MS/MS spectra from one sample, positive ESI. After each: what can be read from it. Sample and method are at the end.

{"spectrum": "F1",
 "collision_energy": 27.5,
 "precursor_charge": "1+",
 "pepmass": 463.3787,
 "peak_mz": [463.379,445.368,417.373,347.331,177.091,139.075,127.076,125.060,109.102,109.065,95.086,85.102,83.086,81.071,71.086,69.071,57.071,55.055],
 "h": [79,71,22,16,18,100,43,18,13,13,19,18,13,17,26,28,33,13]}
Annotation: Composition C29H51O4+; not identified further.
Peak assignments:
463.379: C29H51O4+ (precursor)
445.368: C29H49O3+ (H2O lost)
417.373: C28H49O2+ (CH2O2 lost)
347.331: C24H43O+ (C5H8O3 lost)
177.091: C11H13O2+
139.075: C8H11O2+
127.076: C7H11O2+
125.060: C7H9O2+
109.102: C8H13+
109.065: C7H9O+
95.086: C7H11+
85.102: C6H13+
83.086: C6H11+
81.071: C6H9+
71.086: C5H11+
69.071: C5H9+
57.071: C4H9+
55.055: C4H7+

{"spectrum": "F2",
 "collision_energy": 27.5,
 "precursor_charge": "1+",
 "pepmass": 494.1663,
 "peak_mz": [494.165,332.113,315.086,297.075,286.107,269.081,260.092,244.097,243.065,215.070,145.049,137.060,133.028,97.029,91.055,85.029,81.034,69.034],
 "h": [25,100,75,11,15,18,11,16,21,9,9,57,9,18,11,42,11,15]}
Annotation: Tentative composition C23H28NO11+.
Peak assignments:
494.165: C23H28NO11+ (precursor)
332.113: C17H18NO6+ (C6H10O5 lost)
315.086: C17H15O6+ (C6H13NO5 lost)
286.107: C16H16NO4+
269.081: C16H13O4+
260.092: C14H14NO4+
244.097: C14H14NO3+
243.065: C14H11O4+
215.070: C13H11O3+
145.049: C6H9O4+
137.060: C8H9O2+
133.028: C8H5O2+
97.029: C5H5O2+
91.055: C7H7+
85.029: C4H5O2+
81.034: C5H5O+
69.034: C4H5O+

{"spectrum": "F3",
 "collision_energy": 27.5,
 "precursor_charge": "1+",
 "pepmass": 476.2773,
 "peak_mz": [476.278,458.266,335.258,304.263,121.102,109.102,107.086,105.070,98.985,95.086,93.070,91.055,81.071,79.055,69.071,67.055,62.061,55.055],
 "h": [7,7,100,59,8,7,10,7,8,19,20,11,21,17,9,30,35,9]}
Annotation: Lipid: LPE 18:3 (C23H42NO7P, [M+H]+).
Peak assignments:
476.278: C23H43NO7P+ (precursor)
121.102: C9H13+
109.102: C8H13+
107.086: C8H11+
105.070: C8H9+
98.985: H4O4P+
95.086: C7H11+
93.070: C7H9+
91.055: C7H7+
81.071: C6H9+
79.055: C6H7+
69.071: C5H9+
67.055: C5H7+
62.061: C2H8NO+
55.055: C4H7+

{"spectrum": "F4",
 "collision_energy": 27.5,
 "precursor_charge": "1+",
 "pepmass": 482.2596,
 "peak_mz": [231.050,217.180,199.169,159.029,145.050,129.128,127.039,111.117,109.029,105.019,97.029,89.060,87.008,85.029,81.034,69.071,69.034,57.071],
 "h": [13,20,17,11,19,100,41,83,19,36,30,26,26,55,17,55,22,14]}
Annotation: Ion C21H40NO11+, likely [M+NH4]+ of C21H36O11; structure open. Likely class: Fatty Acyls.
Peak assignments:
231.050: C9H11O7+
217.180: C12H25O3+
199.169: C12H23O2+
159.029: C6H7O5+
145.050: C6H9O4+
129.128: C8H17O+
127.039: C6H7O3+
111.117: C8H15+
109.029: C6H5O2+
105.019: C3H5O4+
97.029: C5H5O2+
89.060: C4H9O2+
87.008: C3H3O3+
85.029: C4H5O2+
81.034: C5H5O+
69.071: C5H9+
69.034: C4H5O+
57.071: C4H9+

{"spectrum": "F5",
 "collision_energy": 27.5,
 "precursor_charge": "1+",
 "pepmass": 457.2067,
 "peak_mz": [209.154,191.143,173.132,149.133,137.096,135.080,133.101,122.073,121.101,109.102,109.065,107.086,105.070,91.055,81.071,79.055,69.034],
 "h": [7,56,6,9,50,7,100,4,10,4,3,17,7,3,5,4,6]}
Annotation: Composition C22H33O10+; not identified further. Likely class: Fatty Acyls.
Peak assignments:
209.154: C13H21O2+
191.143: C13H19O+
173.132: C13H17+
149.133: C11H17+
137.096: C9H13O+
135.080: C9H11O+
133.101: C10H13+
121.101: C9H13+
109.102: C8H13+
107.086: C8H11+
105.070: C8H9+
81.071: C6H9+
69.034: C4H5O+

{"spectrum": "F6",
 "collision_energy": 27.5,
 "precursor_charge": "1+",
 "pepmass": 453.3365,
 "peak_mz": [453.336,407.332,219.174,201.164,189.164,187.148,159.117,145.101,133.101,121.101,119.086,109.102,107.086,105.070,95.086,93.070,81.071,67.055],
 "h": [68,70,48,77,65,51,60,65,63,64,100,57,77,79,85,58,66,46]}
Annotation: Composition C30H45O3+; not identified further. Likely class: Prenol lipids.
Peak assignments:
453.336: C30H45O3+ (precursor)
407.332: C29H43O+ (CH2O2 lost)
219.174: C15H23O+
201.164: C15H21+
189.164: C14H21+
187.148: C14H19+
159.117: C12H15+
145.101: C11H13+
133.101: C10H13+
121.101: C9H13+
119.086: C9H11+
109.102: C8H13+
107.086: C8H11+
105.070: C8H9+
95.086: C7H11+
93.070: C7H9+
81.071: C6H9+
67.055: C5H7+

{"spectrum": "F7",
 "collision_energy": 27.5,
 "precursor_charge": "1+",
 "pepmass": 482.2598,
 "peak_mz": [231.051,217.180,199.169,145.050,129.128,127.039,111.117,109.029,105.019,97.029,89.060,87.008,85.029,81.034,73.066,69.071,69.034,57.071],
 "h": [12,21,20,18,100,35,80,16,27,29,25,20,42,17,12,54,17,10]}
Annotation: Ion C21H40NO11+, likely [M+NH4]+ of C21H36O11; structure open. Likely class: Fatty Acyls.
Peak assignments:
231.051: C9H11O7+
217.180: C12H25O3+
199.169: C12H23O2+
145.050: C6H9O4+
129.128: C8H17O+
127.039: C6H7O3+
111.117: C8H15+
109.029: C6H5O2+
105.019: C3H5O4+
97.029: C5H5O2+
89.060: C4H9O2+
87.008: C3H3O3+
85.029: C4H5O2+
81.034: C5H5O+
73.066: C4H9O+
69.071: C5H9+
69.034: C4H5O+
57.071: C4H9+

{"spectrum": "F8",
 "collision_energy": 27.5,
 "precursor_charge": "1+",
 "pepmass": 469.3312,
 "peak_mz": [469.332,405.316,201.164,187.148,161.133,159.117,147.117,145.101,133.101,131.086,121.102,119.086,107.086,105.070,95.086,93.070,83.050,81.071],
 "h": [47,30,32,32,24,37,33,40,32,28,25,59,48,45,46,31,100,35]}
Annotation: Ion C30H45O4+, likely [M+H]+ of C30H44O4; structure open. Likely class: Prenol lipids.
Peak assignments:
469.332: C30H45O4+ (precursor)
405.316: C29H41O+ (CH2O2 + H2O lost)
201.164: C15H21+
187.148: C14H19+
161.133: C12H17+
159.117: C12H15+
147.117: C11H15+
145.101: C11H13+
133.101: C10H13+
131.086: C10H11+
121.102: C9H13+
119.086: C9H11+
107.086: C8H11+
105.070: C8H9+
95.086: C7H11+
93.070: C7H9+
83.050: C5H7O+
81.071: C6H9+
Ranked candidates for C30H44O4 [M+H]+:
CC1(C(=O)O)CCC2(C)CCC3(C)C(=C2C1)CC(=O)C1C2(C)CCC(=O)C(C)(C)C2CCC13C: 0.08
CC1(C)CCC23CCC4(C)C(CCC5C6(C)CC(=O)C(=O)C(C)(C)C6CCC54C)C2C1OC3=O: 0.03
none of these: 0.89

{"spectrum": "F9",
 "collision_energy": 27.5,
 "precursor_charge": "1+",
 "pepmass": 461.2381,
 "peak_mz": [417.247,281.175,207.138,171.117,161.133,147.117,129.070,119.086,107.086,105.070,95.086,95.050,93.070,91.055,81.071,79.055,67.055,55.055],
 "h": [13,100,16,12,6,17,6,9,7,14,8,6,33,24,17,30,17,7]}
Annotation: Ion C22H37O10+, likely [M+H]+ of C22H36O10; structure open.
Peak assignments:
281.175: C16H25O4+ (C6H12O6 lost)
207.138: C13H19O2+
171.117: C13H15+
161.133: C12H17+
147.117: C11H15+
129.070: C10H9+
119.086: C9H11+
107.086: C8H11+
105.070: C8H9+
95.086: C7H11+
95.050: C6H7O+
93.070: C7H9+
91.055: C7H7+
81.071: C6H9+
79.055: C6H7+
67.055: C5H7+
55.055: C4H7+

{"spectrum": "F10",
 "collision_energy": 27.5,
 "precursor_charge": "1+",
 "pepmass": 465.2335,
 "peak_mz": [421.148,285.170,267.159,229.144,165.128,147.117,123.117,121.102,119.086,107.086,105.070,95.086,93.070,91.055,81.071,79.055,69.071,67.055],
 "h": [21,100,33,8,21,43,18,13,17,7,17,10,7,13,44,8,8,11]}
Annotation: Ion C21H37O11+, likely [M+H]+ of C21H36O11; structure open.
Peak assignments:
285.170: C15H25O5+ (C6H12O6 lost)
267.159: C15H23O4+ (C6H14O7 lost)
229.144: C12H21O4+
165.128: C11H17O+
147.117: C11H15+
123.117: C9H15+
121.102: C9H13+
119.086: C9H11+
107.086: C8H11+
105.070: C8H9+
95.086: C7H11+
93.070: C7H9+
91.055: C7H7+
81.071: C6H9+
79.055: C6H7+
69.071: C5H9+
67.055: C5H7+

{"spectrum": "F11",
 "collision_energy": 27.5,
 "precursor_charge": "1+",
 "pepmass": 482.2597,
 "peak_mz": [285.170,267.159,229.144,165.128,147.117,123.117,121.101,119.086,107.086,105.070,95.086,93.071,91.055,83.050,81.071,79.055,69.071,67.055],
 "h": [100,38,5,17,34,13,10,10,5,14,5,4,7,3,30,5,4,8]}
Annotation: Ion C21H40NO11+, likely [M+NH4]+ of C21H36O11; structure open.
Peak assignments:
285.170: C15H25O5+ (C6H15NO6 lost)
229.144: C12H21O4+
165.128: C11H17O+
147.117: C11H15+
123.117: C9H15+
121.101: C9H13+
119.086: C9H11+
107.086: C8H11+
105.070: C8H9+
95.086: C7H11+
93.071: C7H9+
91.055: C7H7+
81.071: C6H9+
79.055: C6H7+
69.071: C5H9+
67.055: C5H7+

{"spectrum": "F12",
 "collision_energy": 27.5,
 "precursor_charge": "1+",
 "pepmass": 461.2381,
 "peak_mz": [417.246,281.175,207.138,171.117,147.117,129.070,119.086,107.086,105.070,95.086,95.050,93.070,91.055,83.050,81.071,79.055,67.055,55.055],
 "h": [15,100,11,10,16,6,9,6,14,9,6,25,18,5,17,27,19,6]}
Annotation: Ion C22H37O10+, likely [M+H]+ of C22H36O10; structure open.
Peak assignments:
281.175: C16H25O4+ (C6H12O6 lost)
207.138: C13H19O2+
171.117: C13H15+
147.117: C11H15+
129.070: C10H9+
119.086: C9H11+
107.086: C8H11+
105.070: C8H9+
95.086: C7H11+
95.050: C6H7O+
93.070: C7H9+
91.055: C7H7+
83.050: C5H7O+
81.071: C6H9+
79.055: C6H7+
67.055: C5H7+
55.055: C4H7+

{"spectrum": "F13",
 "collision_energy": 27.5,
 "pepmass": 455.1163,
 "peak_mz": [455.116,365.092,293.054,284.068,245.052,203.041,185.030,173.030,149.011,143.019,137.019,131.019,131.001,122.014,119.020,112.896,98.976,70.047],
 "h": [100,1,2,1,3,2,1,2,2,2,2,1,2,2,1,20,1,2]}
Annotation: Not annotated.

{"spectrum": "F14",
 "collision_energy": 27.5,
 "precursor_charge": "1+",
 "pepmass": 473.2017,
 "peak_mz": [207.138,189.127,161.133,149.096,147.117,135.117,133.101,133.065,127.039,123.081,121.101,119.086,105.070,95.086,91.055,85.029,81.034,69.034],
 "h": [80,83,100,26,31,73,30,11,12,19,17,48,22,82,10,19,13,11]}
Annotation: Composition C22H33O11+; not identified further.
Peak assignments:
207.138: C13H19O2+
189.127: C13H17O+
161.133: C12H17+
149.096: C10H13O+
147.117: C11H15+
135.117: C10H15+
133.101: C10H13+
133.065: C9H9O+
127.039: C6H7O3+
123.081: C8H11O+
121.101: C9H13+
119.086: C9H11+
105.070: C8H9+
95.086: C7H11+
91.055: C7H7+
85.029: C4H5O2+
81.034: C5H5O+
69.034: C4H5O+

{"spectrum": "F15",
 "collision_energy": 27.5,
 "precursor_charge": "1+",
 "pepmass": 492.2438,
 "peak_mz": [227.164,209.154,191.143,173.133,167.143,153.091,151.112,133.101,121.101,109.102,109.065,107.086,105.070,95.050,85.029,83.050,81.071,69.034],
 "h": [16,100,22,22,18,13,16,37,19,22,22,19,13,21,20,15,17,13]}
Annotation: Ion C22H38NO11+, likely [M+NH4]+ of C22H34O11; structure open.
Peak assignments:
227.164: C13H23O3+
209.154: C13H21O2+
191.143: C13H19O+
173.133: C13H17+
167.143: C11H19O+
153.091: C9H13O2+
151.112: C10H15O+
133.101: C10H13+
121.101: C9H13+
109.102: C8H13+
109.065: C7H9O+
107.086: C8H11+
105.070: C8H9+
95.050: C6H7O+
85.029: C4H5O2+
83.050: C5H7O+
81.071: C6H9+
69.034: C4H5O+

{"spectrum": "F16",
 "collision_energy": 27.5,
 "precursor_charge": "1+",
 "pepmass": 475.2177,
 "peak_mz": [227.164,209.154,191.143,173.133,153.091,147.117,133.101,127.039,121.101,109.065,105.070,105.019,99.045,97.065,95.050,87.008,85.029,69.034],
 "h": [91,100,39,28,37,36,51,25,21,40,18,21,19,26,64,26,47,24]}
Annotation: Composition C22H35O11+; not identified further.
Peak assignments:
227.164: C13H23O3+
209.154: C13H21O2+
191.143: C13H19O+
173.133: C13H17+
153.091: C9H13O2+
147.117: C11H15+
133.101: C10H13+
127.039: C6H7O3+
121.101: C9H13+
109.065: C7H9O+
105.070: C8H9+
105.019: C3H5O4+
99.045: C5H7O2+
97.065: C6H9O+
95.050: C6H7O+
87.008: C3H3O3+
85.029: C4H5O2+
69.034: C4H5O+

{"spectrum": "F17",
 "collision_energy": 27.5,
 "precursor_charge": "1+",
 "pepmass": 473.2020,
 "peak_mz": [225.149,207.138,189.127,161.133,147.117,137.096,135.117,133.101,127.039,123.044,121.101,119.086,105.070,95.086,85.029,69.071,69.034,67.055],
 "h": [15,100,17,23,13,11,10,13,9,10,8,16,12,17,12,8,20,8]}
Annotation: Composition C22H33O11+; not identified further.
Peak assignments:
225.149: C13H21O3+
207.138: C13H19O2+
189.127: C13H17O+
161.133: C12H17+
147.117: C11H15+
137.096: C9H13O+
135.117: C10H15+
133.101: C10H13+
127.039: C6H7O3+
123.044: C7H7O2+
121.101: C9H13+
119.086: C9H11+
105.070: C8H9+
95.086: C7H11+
85.029: C4H5O2+
69.071: C5H9+
69.034: C4H5O+
67.055: C5H7+

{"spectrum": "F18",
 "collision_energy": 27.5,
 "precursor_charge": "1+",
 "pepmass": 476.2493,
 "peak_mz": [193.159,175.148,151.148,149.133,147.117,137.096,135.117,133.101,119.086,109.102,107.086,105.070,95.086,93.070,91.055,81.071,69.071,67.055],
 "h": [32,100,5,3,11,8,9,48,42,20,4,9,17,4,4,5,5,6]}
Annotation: Ion C22H38NO10+, likely [M+NH4]+ of C22H34O10; structure open.
Peak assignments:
193.159: C13H21O+
175.148: C13H19+
151.148: C11H19+
147.117: C11H15+
137.096: C9H13O+
135.117: C10H15+
133.101: C10H13+
119.086: C9H11+
109.102: C8H13+
107.086: C8H11+
105.070: C8H9+
95.086: C7H11+
91.055: C7H7+
81.071: C6H9+
69.071: C5H9+
67.055: C5H7+
Ranked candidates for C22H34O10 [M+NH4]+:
CC1=CC(=O)CC(C)(C)C1CCC(C)OC1OC(COC(=O)CC(=O)O)C(O)C(O)C1O: 0.26
none of these: 0.74

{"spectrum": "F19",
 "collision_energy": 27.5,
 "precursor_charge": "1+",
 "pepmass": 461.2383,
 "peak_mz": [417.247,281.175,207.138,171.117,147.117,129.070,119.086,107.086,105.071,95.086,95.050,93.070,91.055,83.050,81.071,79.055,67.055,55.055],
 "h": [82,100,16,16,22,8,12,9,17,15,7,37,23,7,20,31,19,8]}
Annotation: Ion C22H37O10+, likely [M+H]+ of C22H36O10; structure open.
Peak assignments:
281.175: C16H25O4+ (C6H12O6 lost)
207.138: C13H19O2+
171.117: C13H15+
147.117: C11H15+
129.070: C10H9+
119.086: C9H11+
107.086: C8H11+
105.071: C8H9+
95.086: C7H11+
95.050: C6H7O+
93.070: C7H9+
91.055: C7H7+
83.050: C5H7O+
81.071: C6H9+
79.055: C6H7+
67.055: C5H7+
55.055: C4H7+

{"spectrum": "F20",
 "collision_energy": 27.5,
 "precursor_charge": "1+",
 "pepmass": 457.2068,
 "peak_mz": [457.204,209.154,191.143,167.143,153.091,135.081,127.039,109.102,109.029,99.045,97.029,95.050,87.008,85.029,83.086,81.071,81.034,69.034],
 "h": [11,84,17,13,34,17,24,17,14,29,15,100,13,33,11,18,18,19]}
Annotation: Ion C22H33O10+, likely [M+H]+ of C22H32O10; structure open.
Peak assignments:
457.204: C22H33O10+ (precursor)
209.154: C13H21O2+
191.143: C13H19O+
167.143: C11H19O+
153.091: C9H13O2+
135.081: C9H11O+
127.039: C6H7O3+
109.102: C8H13+
109.029: C6H5O2+
99.045: C5H7O2+
97.029: C5H5O2+
95.050: C6H7O+
87.008: C3H3O3+
85.029: C4H5O2+
83.086: C6H11+
81.071: C6H9+
81.034: C5H5O+
69.034: C4H5O+
Ranked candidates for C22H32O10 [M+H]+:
CC1=CC(=O)CC(C)(C)C1C=CC(C)OC1OC(COC(=O)CC(=O)O)C(O)C(O)C1O (in silico): 0.11
none of these: 0.89

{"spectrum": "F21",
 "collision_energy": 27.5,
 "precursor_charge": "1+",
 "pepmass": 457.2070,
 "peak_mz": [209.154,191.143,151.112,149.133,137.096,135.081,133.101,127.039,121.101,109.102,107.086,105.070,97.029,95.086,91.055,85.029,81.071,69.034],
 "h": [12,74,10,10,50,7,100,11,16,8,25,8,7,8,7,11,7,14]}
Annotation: Composition C22H33O10+; not identified further. Likely class: Fatty Acyls.
Peak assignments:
209.154: C13H21O2+
191.143: C13H19O+
151.112: C10H15O+
149.133: C11H17+
137.096: C9H13O+
135.081: C9H11O+
133.101: C10H13+
127.039: C6H7O3+
121.101: C9H13+
109.102: C8H13+
107.086: C8H11+
105.070: C8H9+
97.029: C5H5O2+
95.086: C7H11+
91.055: C7H7+
85.029: C4H5O2+
81.071: C6H9+
69.034: C4H5O+

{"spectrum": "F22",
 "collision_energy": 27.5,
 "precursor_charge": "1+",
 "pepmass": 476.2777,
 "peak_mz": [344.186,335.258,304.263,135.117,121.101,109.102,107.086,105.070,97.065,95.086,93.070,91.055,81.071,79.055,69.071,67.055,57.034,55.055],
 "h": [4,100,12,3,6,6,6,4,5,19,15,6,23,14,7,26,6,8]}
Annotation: lysophosphatidylethanolamine; LPE 18:3; C23H42NO7P; [M+H]+.
Peak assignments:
344.186: C20H26NO4+ (C3H17O3P lost)
304.263: C20H34NO+ (C3H9O6P lost)
121.101: C9H13+
109.102: C8H13+
107.086: C8H11+
97.065: C6H9O+
95.086: C7H11+
93.070: C7H9+
91.055: C7H7+
81.071: C6H9+
79.055: C6H7+
69.071: C5H9+
67.055: C5H7+
57.034: C3H5O+
55.055: C4H7+

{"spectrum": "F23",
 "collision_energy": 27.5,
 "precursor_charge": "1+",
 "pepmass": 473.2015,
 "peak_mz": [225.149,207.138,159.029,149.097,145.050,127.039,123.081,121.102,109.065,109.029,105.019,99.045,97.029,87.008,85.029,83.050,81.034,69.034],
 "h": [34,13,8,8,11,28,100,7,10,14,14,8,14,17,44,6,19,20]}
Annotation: Composition C22H33O11+; not identified further.
Peak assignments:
225.149: C13H21O3+
207.138: C13H19O2+
159.029: C6H7O5+
149.097: C10H13O+
145.050: C6H9O4+
127.039: C6H7O3+
123.081: C8H11O+
121.102: C9H13+
109.065: C7H9O+
109.029: C6H5O2+
105.019: C3H5O4+
99.045: C5H7O2+
97.029: C5H5O2+
87.008: C3H3O3+
85.029: C4H5O2+
83.050: C5H7O+
81.034: C5H5O+
69.034: C4H5O+

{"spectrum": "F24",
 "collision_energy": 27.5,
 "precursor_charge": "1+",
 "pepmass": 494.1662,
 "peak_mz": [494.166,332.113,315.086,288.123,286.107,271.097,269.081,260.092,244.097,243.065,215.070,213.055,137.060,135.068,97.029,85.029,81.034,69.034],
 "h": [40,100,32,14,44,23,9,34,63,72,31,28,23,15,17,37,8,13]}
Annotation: Tentative composition C23H28NO11+.
Peak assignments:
494.166: C23H28NO11+ (precursor)
332.113: C17H18NO6+ (C6H10O5 lost)
315.086: C17H15O6+ (C6H13NO5 lost)
288.123: C16H18NO4+
286.107: C16H16NO4+
271.097: C16H15O4+
260.092: C14H14NO4+
244.097: C14H14NO3+
243.065: C14H11O4+
215.070: C13H11O3+
213.055: C13H9O3+
137.060: C8H9O2+
135.068: C8H9NO+•
97.029: C5H5O2+
85.029: C4H5O2+
81.034: C5H5O+
69.034: C4H5O+

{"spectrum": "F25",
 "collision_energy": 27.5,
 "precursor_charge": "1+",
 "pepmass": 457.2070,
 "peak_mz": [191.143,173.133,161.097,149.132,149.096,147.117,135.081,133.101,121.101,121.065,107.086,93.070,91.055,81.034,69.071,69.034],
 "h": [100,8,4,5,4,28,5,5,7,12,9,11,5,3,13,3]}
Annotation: Composition C22H33O10+; not identified further.
Peak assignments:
191.143: C13H19O+
173.133: C13H17+
161.097: C11H13O+
149.132: C11H17+
147.117: C11H15+
135.081: C9H11O+
133.101: C10H13+
121.101: C9H13+
121.065: C8H9O+
107.086: C8H11+
93.070: C7H9+
91.055: C7H7+
69.071: C5H9+

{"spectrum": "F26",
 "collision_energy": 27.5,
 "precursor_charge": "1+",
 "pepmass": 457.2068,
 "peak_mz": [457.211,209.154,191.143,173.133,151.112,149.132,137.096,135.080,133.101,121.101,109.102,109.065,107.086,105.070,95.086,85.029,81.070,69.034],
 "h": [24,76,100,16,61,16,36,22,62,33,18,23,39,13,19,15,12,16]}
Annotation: Ion C22H33O10+, likely [M+H]+ of C22H32O10; structure open.
Peak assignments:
457.211: C22H33O10+ (precursor)
209.154: C13H21O2+
191.143: C13H19O+
173.133: C13H17+
151.112: C10H15O+
149.132: C11H17+
137.096: C9H13O+
135.080: C9H11O+
133.101: C10H13+
121.101: C9H13+
109.102: C8H13+
109.065: C7H9O+
107.086: C8H11+
105.070: C8H9+
95.086: C7H11+
85.029: C4H5O2+
81.070: C6H9+
69.034: C4H5O+
Ranked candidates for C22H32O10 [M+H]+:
CC1=CC(=O)CC(C)(C)C1C=CC(C)OC1OC(COC(=O)CC(=O)O)C(O)C(O)C1O (in silico): 0.14
none of these: 0.86

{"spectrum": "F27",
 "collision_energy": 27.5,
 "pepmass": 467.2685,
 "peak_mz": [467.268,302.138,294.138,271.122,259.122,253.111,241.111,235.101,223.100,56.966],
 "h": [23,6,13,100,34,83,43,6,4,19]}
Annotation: Unassigned.

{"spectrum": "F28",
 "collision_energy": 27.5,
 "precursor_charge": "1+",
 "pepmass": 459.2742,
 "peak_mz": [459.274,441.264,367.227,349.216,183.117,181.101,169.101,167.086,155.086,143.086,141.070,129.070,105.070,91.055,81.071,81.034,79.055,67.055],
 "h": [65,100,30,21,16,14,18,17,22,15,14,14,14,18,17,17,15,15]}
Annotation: Composition C27H39O6+; not identified further. Likely class: Steroids and steroid derivatives.
Peak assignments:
459.274: C27H39O6+ (precursor)
441.264: C27H37O5+ (H2O lost)
367.227: C24H31O3+ (C3H8O3 lost)
349.216: C24H29O2+ (C3H10O4 lost)
183.117: C14H15+
181.101: C14H13+
169.101: C13H13+
167.086: C13H11+
155.086: C12H11+
143.086: C11H11+
141.070: C11H9+
129.070: C10H9+
105.070: C8H9+
91.055: C7H7+
81.071: C6H9+
81.034: C5H5O+
79.055: C6H7+
67.055: C5H7+

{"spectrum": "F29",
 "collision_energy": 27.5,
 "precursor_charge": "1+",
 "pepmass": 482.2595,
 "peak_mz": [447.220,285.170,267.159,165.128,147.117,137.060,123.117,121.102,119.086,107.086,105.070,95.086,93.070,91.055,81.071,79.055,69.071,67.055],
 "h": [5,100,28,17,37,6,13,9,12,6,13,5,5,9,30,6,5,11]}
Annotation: Ion C21H40NO11+, likely [M+NH4]+ of C21H36O11; structure open.
Peak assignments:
285.170: C15H25O5+ (C6H15NO6 lost)
165.128: C11H17O+
147.117: C11H15+
137.060: C8H9O2+
123.117: C9H15+
121.102: C9H13+
119.086: C9H11+
107.086: C8H11+
105.070: C8H9+
95.086: C7H11+
93.070: C7H9+
91.055: C7H7+
81.071: C6H9+
79.055: C6H7+
69.071: C5H9+
67.055: C5H7+

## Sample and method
Organism listed for the study: Boehmeria nivea
Instrument: Q Exactive
Study: Reference metabolome of Boehmeria nivea, several tissues, redundant spectra removed
